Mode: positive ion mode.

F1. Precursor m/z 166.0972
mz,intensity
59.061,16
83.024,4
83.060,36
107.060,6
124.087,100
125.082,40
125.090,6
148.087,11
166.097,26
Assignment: The ion is C8H12N3O+. RT = 12.0 min.
Fragment ions: 166.097 C8H12N3O+ (precursor); 148.087 C8H10N3+ (H2O lost); 124.087 C6H10N3+ (C2H2O lost); 107.060 C6H7N2+ (C2H5NO lost); 83.060 C4H7N2+ (C4H5NO lost); 83.024 C3H3N2O+ (C5H9N lost); 59.061 C2H7N2+ (C6H5NO lost)

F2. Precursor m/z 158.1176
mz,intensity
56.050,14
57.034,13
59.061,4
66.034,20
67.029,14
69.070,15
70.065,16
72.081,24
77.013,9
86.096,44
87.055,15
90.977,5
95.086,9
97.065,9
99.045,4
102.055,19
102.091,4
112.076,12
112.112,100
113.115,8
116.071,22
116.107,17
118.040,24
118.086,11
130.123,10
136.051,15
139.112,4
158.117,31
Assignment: C8H16NO2+; most likely C8H15NO2 as [M+H]+. No structure assigned. RT = 12.0 min.
Fragment ions: 158.117 C8H16NO2+ (precursor); 130.123 C7H16NO+ (CO lost); 118.086 C5H12NO2+ (C3H4 lost); 116.107 C6H14NO+ (C2H2O lost); 116.071 C5H10NO2+ (C3H6 lost); 112.112 C7H14N+ (CH2O2 lost); 112.076 C6H10NO+ (C2H6O lost); 102.091 C5H12NO+ (C3H4O lost); 102.055 C4H8NO2+ (C4H8 lost); 99.045 C5H7O2+ (C3H9N lost); 97.065 C6H9O+ (C2H7NO lost); 95.086 C7H11+ (CH5NO2 lost); 86.096 C5H12N+ (C3H4O2 lost); 72.081 C4H10N+ (C4H6O2 lost); 70.065 C4H8N+ (C4H8O2 lost); 69.070 C5H9+ (C3H7NO2 lost); 66.034 C4H4N+ (C4H12O2 lost); 57.034 C3H5O+ (C5H11NO lost); 56.050 C3H6N+ (C5H10O2 lost)

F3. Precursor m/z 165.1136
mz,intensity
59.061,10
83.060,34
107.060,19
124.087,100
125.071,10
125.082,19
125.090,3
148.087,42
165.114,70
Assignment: The ion is C8H13N4+. RT = 12.1 min.
Fragment ions: 165.114 C8H13N4+ (precursor); 148.087 C8H10N3+ (NH3 lost); 125.082 C5H9N4+ (C3H4 lost); 124.087 C6H10N3+ (C2H3N lost); 107.060 C6H7N2+ (C2H6N2 lost); 83.060 C4H7N2+ (C4H6N2 lost); 59.061 C2H7N2+ (C6H6N2 lost)

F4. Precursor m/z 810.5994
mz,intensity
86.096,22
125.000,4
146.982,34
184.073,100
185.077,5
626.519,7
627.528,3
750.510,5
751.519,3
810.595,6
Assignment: C46H85NO8P+; most likely C46H84NO8P as [M+H]+. No structure assigned. Likely class: Glycerophospholipids. RT = 12.1 min.
Fragment ions: 810.595 C46H85NO8P+ (precursor); 184.073 C5H15NO4P+; 125.000 C2H6O4P+; 86.096 C5H12N+

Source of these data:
Instrument: Q Exactive
Study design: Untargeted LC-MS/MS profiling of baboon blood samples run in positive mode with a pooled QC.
Preparation in this study: Polar C18 column, positive polarity, Q Exactive Plus, data-dependent MS2.
This injection: run type: pooled QC; method: Polar C18, positive polarity, Q Exactive Plus, ddMS2
Study: UTEP Baboon Blood Polar-C18 Positive-Polarity QExactivePlus ddMS2
Accession: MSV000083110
